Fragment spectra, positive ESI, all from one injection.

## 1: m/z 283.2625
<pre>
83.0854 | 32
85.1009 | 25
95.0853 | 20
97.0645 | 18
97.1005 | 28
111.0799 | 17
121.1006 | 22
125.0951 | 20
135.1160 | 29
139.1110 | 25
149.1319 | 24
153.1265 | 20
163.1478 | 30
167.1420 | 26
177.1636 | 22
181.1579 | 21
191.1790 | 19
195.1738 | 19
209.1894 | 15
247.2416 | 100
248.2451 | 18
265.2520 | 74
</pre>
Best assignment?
The ion is C18H35O2+. Retention time: 5.4 min.
Annotated peaks: 83.0854: C6H11+; 85.1009: C6H13+ (loss of C12H22O2); 95.0853: C7H11+ (loss of C11H24O2); 97.0645: C6H9O+ (loss of C12H26O); 97.1005: C7H13+ (loss of C11H22O2); 111.0799: C7H11O+ (loss of C11H24O); 121.1006: C9H13+ (loss of C9H22O2); 125.0951: C8H13O+ (loss of C10H22O); 135.1160: C10H15+ (loss of C8H20O2); 139.1110: C9H15O+ (loss of C9H20O); 149.1319: C11H17+ (loss of C7H18O2); 153.1265: C10H17O+ (loss of C8H18O); 167.1420: C11H19O+ (loss of C7H16O); 181.1579: C12H21O+ (loss of C6H14O); 195.1738: C13H23O+ (loss of C5H12O); 209.1894: C14H25O+ (loss of C4H10O); 247.2416: C18H31+ (loss of 2 H2O); 265.2520: C18H33O+ (loss of H2O)

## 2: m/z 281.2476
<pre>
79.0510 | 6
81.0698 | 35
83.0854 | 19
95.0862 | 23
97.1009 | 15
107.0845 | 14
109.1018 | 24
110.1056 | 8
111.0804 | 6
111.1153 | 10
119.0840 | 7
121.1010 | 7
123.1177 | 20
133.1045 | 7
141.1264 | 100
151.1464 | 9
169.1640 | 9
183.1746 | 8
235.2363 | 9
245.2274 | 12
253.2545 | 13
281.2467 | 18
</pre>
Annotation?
The ion is C18H33O2+. Retention time: 5.7 min.
Annotated peaks: 81.0698: C6H9+; 83.0854: C6H11+ (loss of C12H22O2); 95.0862: C7H11+ (loss of C11H22O2); 97.1009: C7H13+ (loss of C11H20O2); 107.0845: C8H11+ (loss of C10H22O2); 109.1018: C8H13+ (loss of C10H20O2); 111.0804: C7H11O+ (loss of C11H22O); 119.0840: C9H11+ (loss of C9H22O2); 121.1010: C9H13+ (loss of C9H20O2); 141.1264: C9H17O+ (loss of C9H16O); 183.1746: C12H23O+ (loss of C6H10O); 245.2274: C18H29+ (loss of 2 H2O); 281.2467: precursor

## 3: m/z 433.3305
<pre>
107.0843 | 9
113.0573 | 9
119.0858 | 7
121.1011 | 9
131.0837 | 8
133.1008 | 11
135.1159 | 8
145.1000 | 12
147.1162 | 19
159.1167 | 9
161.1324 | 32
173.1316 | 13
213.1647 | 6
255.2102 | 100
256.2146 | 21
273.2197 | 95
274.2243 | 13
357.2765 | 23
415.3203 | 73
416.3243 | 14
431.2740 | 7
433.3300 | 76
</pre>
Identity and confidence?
The ion is C27H45O4+. Retention time: 5.3 min.
Annotated peaks: 107.0843: C8H11+; 119.0858: C9H11+; 121.1011: C9H13+; 133.1008: C10H13+; 135.1159: C10H15+; 145.1000: C11H13+; 147.1162: C11H15+; 159.1167: C12H15+; 161.1324: C12H17+; 173.1316: C13H17+; 255.2102: C19H27+ (loss of C8H18O4); 273.2197: C19H29O+ (loss of C8H16O3); 357.2765: C24H37O2+ (loss of C3H8O2); 415.3203: C27H43O3+ (loss of H2O); 433.3300: precursor

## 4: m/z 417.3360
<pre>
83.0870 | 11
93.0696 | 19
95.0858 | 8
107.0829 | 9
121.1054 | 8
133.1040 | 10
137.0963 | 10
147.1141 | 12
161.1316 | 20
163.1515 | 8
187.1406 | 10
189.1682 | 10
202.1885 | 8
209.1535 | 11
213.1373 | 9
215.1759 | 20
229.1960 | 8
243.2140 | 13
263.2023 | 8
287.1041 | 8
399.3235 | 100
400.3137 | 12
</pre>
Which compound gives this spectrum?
The ion is C27H45O3+. Class: Steroids and steroid derivatives. Retention time: 5.3 min.
Possible structures for C27H44O3 [M+H]+ (probability): 3-hydroxy-5-cholestenoic acid, CC(CCCC(C)C1CCC2C3CC=C4CC(O)CCC4(C)C3CCC12C)C(=O)O 0.07; 7-keto-25-hydroxycholesterol, CC(CCCC(C)(C)O)C1CCC2C3C(=O)C=C4CC(O)CCC4(C)C3CCC12C 0.03; something else 0.90
Annotated peaks: 93.0696: C7H9+; 95.0858: C7H11+; 137.0963: C9H13O+; 161.1316: C12H17+; 209.1535: C13H21O2+; 399.3235: C27H43O2+ (loss of H2O)

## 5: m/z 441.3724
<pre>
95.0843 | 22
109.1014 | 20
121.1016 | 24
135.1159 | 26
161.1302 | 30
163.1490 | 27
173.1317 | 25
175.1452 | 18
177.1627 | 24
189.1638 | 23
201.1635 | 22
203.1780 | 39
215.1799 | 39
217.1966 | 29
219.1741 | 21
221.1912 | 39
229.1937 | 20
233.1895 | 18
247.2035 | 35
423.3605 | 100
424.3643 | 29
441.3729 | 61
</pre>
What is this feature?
The ion is C30H49O2+. Retention time: 5.6 min.
Annotated peaks: 95.0843: C7H11+; 109.1014: C8H13+; 121.1016: C9H13+; 135.1159: C10H15+; 173.1317: C13H17+; 177.1627: C13H21+; 189.1638: C14H21+; 201.1635: C15H21+; 203.1780: C15H23+; 215.1799: C16H23+; 219.1741: C15H23O+; 229.1937: C17H25+; 233.1895: C16H25O+; 247.2035: C17H27O+ (loss of C13H22O); 423.3605: C30H47O+ (loss of H2O); 441.3729: precursor

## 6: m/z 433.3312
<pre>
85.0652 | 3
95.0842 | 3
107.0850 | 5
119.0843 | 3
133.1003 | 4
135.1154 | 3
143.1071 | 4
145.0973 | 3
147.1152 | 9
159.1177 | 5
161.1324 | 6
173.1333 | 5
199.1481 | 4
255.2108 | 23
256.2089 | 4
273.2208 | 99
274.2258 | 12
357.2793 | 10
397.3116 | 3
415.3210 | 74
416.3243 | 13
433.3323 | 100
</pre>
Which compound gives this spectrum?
The ion is C27H45O4+. Retention time: 5.2 min.
Annotated peaks: 107.0850: C8H11+; 161.1324: C12H17+; 255.2108: C19H27+ (loss of C8H18O4); 273.2208: C19H29O+ (loss of C8H16O3); 357.2793: C24H37O2+ (loss of C3H8O2); 415.3210: C27H43O3+ (loss of H2O); 433.3323: precursor

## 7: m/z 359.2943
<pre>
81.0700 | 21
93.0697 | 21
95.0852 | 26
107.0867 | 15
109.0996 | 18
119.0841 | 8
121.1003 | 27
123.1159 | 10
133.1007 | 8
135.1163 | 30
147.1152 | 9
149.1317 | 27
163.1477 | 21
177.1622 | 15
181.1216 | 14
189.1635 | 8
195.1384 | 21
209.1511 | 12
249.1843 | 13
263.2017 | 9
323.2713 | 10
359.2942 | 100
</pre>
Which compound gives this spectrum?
The ion is C24H39O2+. Class: Steroids and steroid derivatives. Retention time: 5.2 min.
Annotated peaks: 81.0700: C6H9+; 93.0697: C7H9+; 95.0852: C7H11+; 119.0841: C9H11+; 121.1003: C9H13+; 123.1159: C9H15+; 133.1007: C10H13+; 135.1163: C10H15+; 147.1152: C11H15+; 149.1317: C11H17+; 163.1477: C12H19+ (loss of C12H20O2); 177.1622: C13H21+ (loss of C11H18O2); 181.1216: C11H17O2+ (loss of C13H22); 189.1635: C14H21+ (loss of C10H18O2); 195.1384: C12H19O2+ (loss of C12H20); 249.1843: C16H25O2+ (loss of C8H14); 323.2713: C24H35+ (loss of 2 H2O); 359.2942: precursor

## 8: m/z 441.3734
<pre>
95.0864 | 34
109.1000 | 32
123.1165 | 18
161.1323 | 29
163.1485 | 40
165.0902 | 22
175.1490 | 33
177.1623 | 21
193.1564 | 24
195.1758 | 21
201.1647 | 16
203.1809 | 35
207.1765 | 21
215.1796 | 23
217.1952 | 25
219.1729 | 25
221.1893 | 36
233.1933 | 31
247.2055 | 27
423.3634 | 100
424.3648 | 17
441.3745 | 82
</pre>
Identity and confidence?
The ion is C30H49O2+. Class: Prenol lipids. Retention time: 5.6 min.
Annotated peaks: 109.1000: C8H13+; 123.1165: C9H15+; 161.1323: C12H17+; 163.1485: C12H19+; 165.0902: C10H13O2+; 177.1623: C13H21+; 215.1796: C16H23+; 217.1952: C16H25+; 219.1729: C15H23O+; 221.1893: C15H25O+; 247.2055: C17H27O+ (loss of C13H22O); 423.3634: C30H47O+ (loss of H2O); 441.3745: precursor

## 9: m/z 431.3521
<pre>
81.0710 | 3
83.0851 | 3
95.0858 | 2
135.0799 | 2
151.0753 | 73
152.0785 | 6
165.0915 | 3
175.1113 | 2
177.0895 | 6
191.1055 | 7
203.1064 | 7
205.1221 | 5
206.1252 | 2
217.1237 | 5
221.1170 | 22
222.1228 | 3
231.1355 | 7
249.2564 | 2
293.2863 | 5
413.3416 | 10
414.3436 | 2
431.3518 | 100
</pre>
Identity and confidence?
The ion is C28H47O3+. Class: Prenol lipids. Retention time: 5.8 min.
Annotated peaks: 151.0753: C9H11O2+; 177.0895: C11H13O2+; 191.1055: C12H15O2+; 203.1064: C13H15O2+; 205.1221: C13H17O2+; 221.1170: C13H17O3+; 413.3416: C28H45O2+ (loss of H2O); 431.3518: precursor

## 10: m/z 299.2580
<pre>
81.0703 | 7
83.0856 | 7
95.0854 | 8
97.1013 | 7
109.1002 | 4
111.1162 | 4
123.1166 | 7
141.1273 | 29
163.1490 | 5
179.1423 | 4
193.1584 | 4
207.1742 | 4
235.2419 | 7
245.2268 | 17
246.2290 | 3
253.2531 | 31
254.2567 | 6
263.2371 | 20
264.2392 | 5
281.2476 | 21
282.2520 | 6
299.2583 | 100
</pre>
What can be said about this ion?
The ion is C18H35O3+. Class: Fatty Acyls. Retention time: 5.6 min.
Annotated peaks: 81.0703: C6H9+; 83.0856: C6H11+; 95.0854: C7H11+; 97.1013: C7H13+; 109.1002: C8H13+ (loss of C10H22O3); 111.1162: C8H15+ (loss of C10H20O3); 123.1166: C9H15+ (loss of C9H20O3); 141.1273: C9H17O+ (loss of C9H18O2); 235.2419: C17H31+ (loss of CH2O2 + H2O); 245.2268: C18H29+ (loss of 3 H2O); 253.2531: C17H33O+ (loss of CH2O2); 263.2371: C18H31O+ (loss of 2 H2O); 281.2476: C18H33O2+ (loss of H2O); 299.2583: precursor

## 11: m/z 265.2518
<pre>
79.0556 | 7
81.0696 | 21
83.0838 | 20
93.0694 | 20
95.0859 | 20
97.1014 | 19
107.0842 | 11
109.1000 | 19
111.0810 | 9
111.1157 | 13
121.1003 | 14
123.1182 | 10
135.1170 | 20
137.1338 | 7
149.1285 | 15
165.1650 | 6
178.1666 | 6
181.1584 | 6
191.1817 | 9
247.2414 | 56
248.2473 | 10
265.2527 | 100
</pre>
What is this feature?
The ion is C18H33O+. Class: Fatty Acyls. Retention time: 5.4 min.
Annotated peaks: 81.0696: C6H9+ (loss of C12H24O); 93.0694: C7H9+ (loss of C11H24O); 95.0859: C7H11+ (loss of C11H22O); 97.1014: C7H13+ (loss of C11H20O); 107.0842: C8H11+ (loss of C10H22O); 109.1000: C8H13+ (loss of C10H20O); 111.0810: C7H11O+ (loss of C11H22); 111.1157: C8H15+ (loss of C10H18O); 121.1003: C9H13+ (loss of C9H20O); 135.1170: C10H15+ (loss of C8H18O); 181.1584: C12H21O+ (loss of C6H12); 247.2414: C18H31+ (loss of H2O); 265.2527: precursor

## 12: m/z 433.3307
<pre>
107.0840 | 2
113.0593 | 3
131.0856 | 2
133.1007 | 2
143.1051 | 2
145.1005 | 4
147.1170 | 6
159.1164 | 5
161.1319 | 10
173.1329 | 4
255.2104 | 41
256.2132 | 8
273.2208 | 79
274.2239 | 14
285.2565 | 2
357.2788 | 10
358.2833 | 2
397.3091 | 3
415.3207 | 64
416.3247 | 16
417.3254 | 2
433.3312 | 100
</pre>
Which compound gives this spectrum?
The ion is C27H45O4+. Retention time: 5.3 min.
Annotated peaks: 145.1005: C11H13+; 147.1170: C11H15+; 159.1164: C12H15+; 161.1319: C12H17+; 173.1329: C13H17+; 255.2104: C19H27+ (loss of C8H18O4); 273.2208: C19H29O+ (loss of C8H16O3); 357.2788: C24H37O2+ (loss of C3H8O2); 397.3091: C27H41O2+ (loss of 2 H2O); 415.3207: C27H43O3+ (loss of H2O); 433.3312: precursor

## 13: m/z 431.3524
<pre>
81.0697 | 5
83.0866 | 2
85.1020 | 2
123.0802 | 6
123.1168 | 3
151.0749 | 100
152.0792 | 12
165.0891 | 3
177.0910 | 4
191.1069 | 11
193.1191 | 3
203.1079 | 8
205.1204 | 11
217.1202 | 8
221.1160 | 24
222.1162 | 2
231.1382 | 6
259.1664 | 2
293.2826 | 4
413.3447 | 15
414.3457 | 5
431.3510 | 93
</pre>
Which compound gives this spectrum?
The ion is C28H47O3+. Class: Prenol lipids. Retention time: 5.8 min.
Annotated peaks: 81.0697: C6H9+; 123.0802: C8H11O+; 151.0749: C9H11O2+; 191.1069: C12H15O2+; 205.1204: C13H17O2+; 217.1202: C14H17O2+; 221.1160: C13H17O3+; 231.1382: C15H19O2+; 431.3510: precursor

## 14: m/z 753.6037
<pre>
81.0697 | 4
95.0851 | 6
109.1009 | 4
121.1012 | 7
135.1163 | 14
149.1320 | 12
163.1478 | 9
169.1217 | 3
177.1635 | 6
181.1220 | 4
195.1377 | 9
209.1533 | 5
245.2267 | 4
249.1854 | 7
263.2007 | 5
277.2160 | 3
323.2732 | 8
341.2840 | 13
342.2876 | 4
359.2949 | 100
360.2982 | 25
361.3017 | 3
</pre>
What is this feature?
The ion is C48H81O6+. Class: Steroids and steroid derivatives. Retention time: 5.2 min.
Annotated peaks: 95.0851: C7H11+; 109.1009: C8H13+; 121.1012: C9H13+; 135.1163: C10H15+; 149.1320: C11H17+; 163.1478: C12H19+; 177.1635: C13H21+; 195.1377: C12H19O2+; 209.1533: C13H21O2+; 249.1854: C16H25O2+; 263.2007: C17H27O2+; 323.2732: C24H35+; 341.2840: C24H37O+; 359.2949: C24H39O2+

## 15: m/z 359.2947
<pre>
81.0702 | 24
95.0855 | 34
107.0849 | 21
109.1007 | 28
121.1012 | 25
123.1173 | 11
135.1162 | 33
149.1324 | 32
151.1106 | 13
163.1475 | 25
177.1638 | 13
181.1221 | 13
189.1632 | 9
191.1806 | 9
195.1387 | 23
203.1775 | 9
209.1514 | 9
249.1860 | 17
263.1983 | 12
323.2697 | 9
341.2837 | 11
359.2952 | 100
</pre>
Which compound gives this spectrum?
The ion is C24H39O2+. Class: Steroids and steroid derivatives. Retention time: 5.2 min.
Annotated peaks: 81.0702: C6H9+; 95.0855: C7H11+; 107.0849: C8H11+; 109.1007: C8H13+; 121.1012: C9H13+; 123.1173: C9H15+; 135.1162: C10H15+; 149.1324: C11H17+; 151.1106: C10H15O+; 163.1475: C12H19+ (loss of C12H20O2); 177.1638: C13H21+ (loss of C11H18O2); 181.1221: C11H17O2+ (loss of C13H22); 189.1632: C14H21+ (loss of C10H18O2); 195.1387: C12H19O2+ (loss of C12H20); 203.1775: C15H23+ (loss of C9H16O2); 209.1514: C13H21O2+ (loss of C11H18); 263.1983: C17H27O2+ (loss of C7H12); 341.2837: C24H37O+ (loss of H2O); 359.2952: precursor

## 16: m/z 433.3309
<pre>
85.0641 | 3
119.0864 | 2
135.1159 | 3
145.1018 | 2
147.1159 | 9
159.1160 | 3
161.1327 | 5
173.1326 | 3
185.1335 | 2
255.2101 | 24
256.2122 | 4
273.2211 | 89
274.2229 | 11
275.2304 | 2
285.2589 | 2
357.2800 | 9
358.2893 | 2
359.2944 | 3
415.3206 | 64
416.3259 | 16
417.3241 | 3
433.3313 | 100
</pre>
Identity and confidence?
The ion is C27H45O4+. Retention time: 5.2 min.
Annotated peaks: 147.1159: C11H15+; 161.1327: C12H17+; 255.2101: C19H27+ (loss of C8H18O4); 273.2211: C19H29O+ (loss of C8H16O3); 357.2800: C24H37O2+ (loss of C3H8O2); 415.3206: C27H43O3+ (loss of H2O); 433.3313: precursor

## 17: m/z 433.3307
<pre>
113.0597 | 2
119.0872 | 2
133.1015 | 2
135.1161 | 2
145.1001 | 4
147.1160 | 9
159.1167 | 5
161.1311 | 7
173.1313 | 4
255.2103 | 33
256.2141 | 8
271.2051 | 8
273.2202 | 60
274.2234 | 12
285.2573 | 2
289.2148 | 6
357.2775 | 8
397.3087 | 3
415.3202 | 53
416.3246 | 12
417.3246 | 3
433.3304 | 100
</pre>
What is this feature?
The ion is C27H45O4+. Retention time: 5.3 min.
Annotated peaks: 113.0597: C6H9O2+; 145.1001: C11H13+; 147.1160: C11H15+; 159.1167: C12H15+; 161.1311: C12H17+; 173.1313: C13H17+; 255.2103: C19H27+ (loss of C8H18O4); 271.2051: C19H27O+ (loss of C8H18O3); 273.2202: C19H29O+ (loss of C8H16O3); 289.2148: C19H29O2+ (loss of C8H16O2); 357.2775: C24H37O2+ (loss of C3H8O2); 397.3087: C27H41O2+ (loss of 2 H2O); 415.3202: C27H43O3+ (loss of H2O); 433.3304: precursor

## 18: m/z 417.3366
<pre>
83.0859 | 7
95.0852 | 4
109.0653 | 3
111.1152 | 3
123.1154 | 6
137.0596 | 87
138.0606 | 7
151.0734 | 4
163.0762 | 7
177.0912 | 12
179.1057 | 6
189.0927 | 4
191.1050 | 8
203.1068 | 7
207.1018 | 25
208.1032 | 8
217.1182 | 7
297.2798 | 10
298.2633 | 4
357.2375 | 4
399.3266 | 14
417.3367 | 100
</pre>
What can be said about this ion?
The ion is C27H45O3+. Retention time: 5.5 min.
Annotated peaks: 83.0859: C6H11+; 95.0852: C7H11+; 123.1154: C9H15+; 137.0596: C8H9O2+; 177.0912: C11H13O2+; 179.1057: C11H15O2+; 191.1050: C12H15O2+; 203.1068: C13H15O2+; 207.1018: C12H15O3+; 297.2798: C19H37O2+ (loss of C8H8O); 399.3266: C27H43O2+ (loss of H2O); 417.3367: precursor

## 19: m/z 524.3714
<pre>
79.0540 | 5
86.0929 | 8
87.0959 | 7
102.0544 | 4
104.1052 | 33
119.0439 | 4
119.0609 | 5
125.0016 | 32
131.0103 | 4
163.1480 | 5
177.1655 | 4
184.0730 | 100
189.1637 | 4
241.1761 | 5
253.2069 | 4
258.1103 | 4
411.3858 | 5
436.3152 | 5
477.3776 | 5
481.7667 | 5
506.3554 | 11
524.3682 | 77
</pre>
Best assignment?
Lipid: LPC 18:0 (C26H54NO7P, [M+H]+). Retention time: 5.5 min.
Annotated peaks: 79.0540: C6H7+; 163.1480: C12H19+; 184.0730: C5H15NO4P+; 436.3152: C22H47NO5P+ (loss of C4H8O2); 506.3554: C26H53NO6P+ (loss of H2O); 524.3682: precursor

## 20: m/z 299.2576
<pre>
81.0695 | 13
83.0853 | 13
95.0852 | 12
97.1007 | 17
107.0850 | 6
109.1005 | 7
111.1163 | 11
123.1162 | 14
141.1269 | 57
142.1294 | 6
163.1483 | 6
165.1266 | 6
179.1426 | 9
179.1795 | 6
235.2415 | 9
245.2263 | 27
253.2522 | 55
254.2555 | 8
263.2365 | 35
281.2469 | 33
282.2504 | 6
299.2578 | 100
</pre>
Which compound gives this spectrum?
The ion is C18H35O3+. Class: Fatty Acyls. Retention time: 5.6 min.
Annotated peaks: 81.0695: C6H9+; 83.0853: C6H11+; 95.0852: C7H11+; 97.1007: C7H13+; 107.0850: C8H11+ (loss of C10H24O3); 109.1005: C8H13+ (loss of C10H22O3); 111.1163: C8H15+ (loss of C10H20O3); 123.1162: C9H15+ (loss of C9H20O3); 141.1269: C9H17O+ (loss of C9H18O2); 163.1483: C12H19+ (loss of C6H16O3); 179.1795: C13H23+ (loss of C5H12O3); 235.2415: C17H31+ (loss of CH2O2 + H2O); 245.2263: C18H29+ (loss of 3 H2O); 253.2522: C17H33O+ (loss of CH2O2); 263.2365: C18H31O+ (loss of 2 H2O); 281.2469: C18H33O2+ (loss of H2O); 299.2578: precursor

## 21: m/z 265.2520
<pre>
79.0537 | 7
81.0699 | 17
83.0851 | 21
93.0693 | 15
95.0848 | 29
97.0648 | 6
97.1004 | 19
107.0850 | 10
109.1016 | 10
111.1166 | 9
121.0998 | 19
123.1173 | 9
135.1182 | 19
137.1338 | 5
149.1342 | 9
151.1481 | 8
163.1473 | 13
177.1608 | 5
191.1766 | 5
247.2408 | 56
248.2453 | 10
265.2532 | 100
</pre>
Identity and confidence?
The ion is C18H33O+. Class: Fatty Acyls. Retention time: 5.4 min.
Annotated peaks: 79.0537: C6H7+ (loss of C12H26O); 81.0699: C6H9+ (loss of C12H24O); 83.0851: C6H11+ (loss of C12H22O); 93.0693: C7H9+ (loss of C11H24O); 95.0848: C7H11+ (loss of C11H22O); 97.0648: C6H9O+ (loss of C12H24); 97.1004: C7H13+ (loss of C11H20O); 107.0850: C8H11+ (loss of C10H22O); 109.1016: C8H13+ (loss of C10H20O); 111.1166: C8H15+ (loss of C10H18O); 121.0998: C9H13+ (loss of C9H20O); 123.1173: C9H15+ (loss of C9H18O); 151.1481: C11H19+ (loss of C7H14O); 163.1473: C12H19+ (loss of C6H14O); 247.2408: C18H31+ (loss of H2O); 265.2532: precursor

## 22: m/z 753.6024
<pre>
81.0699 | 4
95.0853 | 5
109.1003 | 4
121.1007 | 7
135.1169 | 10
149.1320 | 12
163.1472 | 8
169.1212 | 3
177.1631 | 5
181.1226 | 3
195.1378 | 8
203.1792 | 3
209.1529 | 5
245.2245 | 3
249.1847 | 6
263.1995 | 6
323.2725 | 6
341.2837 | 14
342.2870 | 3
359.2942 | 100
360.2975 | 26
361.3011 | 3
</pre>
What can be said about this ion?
The ion is C48H81O6+. Class: Steroids and steroid derivatives. Retention time: 5.2 min.
Annotated peaks: 95.0853: C7H11+; 109.1003: C8H13+; 121.1007: C9H13+; 135.1169: C10H15+; 149.1320: C11H17+; 163.1472: C12H19+; 177.1631: C13H21+; 195.1378: C12H19O2+; 209.1529: C13H21O2+; 249.1847: C16H25O2+; 263.1995: C17H27O2+; 323.2725: C24H35+; 341.2837: C24H37O+; 359.2942: C24H39O2+

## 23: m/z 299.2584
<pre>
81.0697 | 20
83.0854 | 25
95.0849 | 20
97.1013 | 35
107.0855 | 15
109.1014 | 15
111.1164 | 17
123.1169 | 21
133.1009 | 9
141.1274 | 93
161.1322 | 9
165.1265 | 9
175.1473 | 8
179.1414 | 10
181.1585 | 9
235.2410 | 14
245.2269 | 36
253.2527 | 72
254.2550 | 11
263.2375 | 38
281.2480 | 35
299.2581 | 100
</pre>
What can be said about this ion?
The ion is C18H35O3+. Class: Fatty Acyls. Retention time: 5.6 min.
Annotated peaks: 81.0697: C6H9+; 83.0854: C6H11+; 95.0849: C7H11+; 97.1013: C7H13+; 107.0855: C8H11+ (loss of C10H24O3); 109.1014: C8H13+ (loss of C10H22O3); 111.1164: C8H15+ (loss of C10H20O3); 123.1169: C9H15+ (loss of C9H20O3); 133.1009: C10H13+ (loss of C8H22O3); 141.1274: C9H17O+ (loss of C9H18O2); 161.1322: C12H17+ (loss of C6H18O3); 181.1585: C12H21O+ (loss of C6H14O2); 235.2410: C17H31+ (loss of CH2O2 + H2O); 245.2269: C18H29+ (loss of 3 H2O); 253.2527: C17H33O+ (loss of CH2O2); 263.2375: C18H31O+ (loss of 2 H2O); 281.2480: C18H33O2+ (loss of H2O); 299.2581: precursor

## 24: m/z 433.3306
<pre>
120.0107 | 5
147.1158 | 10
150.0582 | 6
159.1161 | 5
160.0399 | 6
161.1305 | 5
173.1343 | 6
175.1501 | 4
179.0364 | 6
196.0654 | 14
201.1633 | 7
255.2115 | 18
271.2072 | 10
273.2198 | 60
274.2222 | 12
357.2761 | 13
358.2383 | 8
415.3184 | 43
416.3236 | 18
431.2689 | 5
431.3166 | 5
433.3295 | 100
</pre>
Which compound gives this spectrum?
Likely formula C27H44O4 ([M+H]+, ion C27H45O4+). Retention time: 5.2 min.
Annotated peaks: 147.1158: C11H15+; 159.1161: C12H15+; 201.1633: C15H21+; 255.2115: C19H27+ (loss of C8H18O4); 273.2198: C19H29O+ (loss of C8H16O3); 357.2761: C24H37O2+ (loss of C3H8O2); 415.3184: C27H43O3+ (loss of H2O); 433.3295: precursor

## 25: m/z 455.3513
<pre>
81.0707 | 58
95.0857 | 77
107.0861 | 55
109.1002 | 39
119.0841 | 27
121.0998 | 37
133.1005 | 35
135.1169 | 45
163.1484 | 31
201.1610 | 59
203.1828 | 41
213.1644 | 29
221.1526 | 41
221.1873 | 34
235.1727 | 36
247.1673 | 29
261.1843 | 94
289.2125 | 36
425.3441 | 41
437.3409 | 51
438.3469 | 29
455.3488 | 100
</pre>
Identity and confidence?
The ion is C30H47O3+. Retention time: 5.4 min.
Possible structures (probability): Hederagenin, CC1(C)CCC2(C(=O)O)CCC3(C)C(=CCC4C5(C)CCC(O)C(C)(CO)C5CCC43C)C2C1 as [M+H-H2O]+ 0.30; Katononic acid, CC1(C(=O)O)CCC2(C)CCC3(C)C(=CCC4C5(C)CCC(=O)C(C)(C)C5CCC43C)C2C1 as [M+H]+ 0.04; azukisapogenol, CC1(C(=O)O)CCC2(C)CCC3(C)C(=CCC4C5(C)CCC(O)C(C)(CO)C5CCC43C)C2C1 as [M+H-H2O]+ 0.03; something else 0.63
Annotated peaks: 81.0707: C6H9+; 95.0857: C7H11+; 107.0861: C8H11+; 109.1002: C8H13+; 119.0841: C9H11+; 121.0998: C9H13+; 133.1005: C10H13+; 135.1169: C10H15+; 163.1484: C12H19+; 213.1644: C16H21+; 221.1526: C14H21O2+; 247.1673: C16H23O2+; 261.1843: C17H25O2+ (loss of C13H22O); 437.3409: C30H45O2+ (loss of H2O); 438.3469: C30H46O2+•; 455.3488: precursor

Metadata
Species: Homo sapiens
Mass spectrometer: maXis
Material: feces
Extract: methanol-water (1:1)
Method: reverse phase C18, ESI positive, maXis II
Clinical group: healthy
Study: twin study
Keywords: fecal, NAFLD, twins
